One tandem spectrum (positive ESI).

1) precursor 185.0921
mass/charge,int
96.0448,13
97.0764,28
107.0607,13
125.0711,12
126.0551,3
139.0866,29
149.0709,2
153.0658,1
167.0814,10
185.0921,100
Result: Ion formula C8H13N2O3+; adduct and structure open. Elutes at 1.2 min.
Peak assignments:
- 96.0448 C5H6NO+ loss of C3H7NO2
- 97.0764 C5H9N2+ loss of C3H4O3
- 107.0607 C6H7N2+ loss of C2H6O3
- 125.0711 C6H9N2O+ loss of C2H4O2
- 126.0551 C6H8NO2+ loss of C2H5NO
- 139.0866 C7H11N2O+ loss of CH2O2
- 149.0709 C8H9N2O+ loss of 2 H2O
- 153.0658 C7H9N2O2+ loss of CH4O
- 167.0814 C8H11N2O2+ loss of H2O
- 185.0921 C8H13N2O3+ precursor

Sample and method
Acquired on: Q Exactive
Study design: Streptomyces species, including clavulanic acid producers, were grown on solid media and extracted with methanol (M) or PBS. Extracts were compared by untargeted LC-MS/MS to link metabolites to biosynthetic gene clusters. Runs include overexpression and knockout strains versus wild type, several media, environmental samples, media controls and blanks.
Run type: medium control
Extract: methanol
Medium: MYM
Project: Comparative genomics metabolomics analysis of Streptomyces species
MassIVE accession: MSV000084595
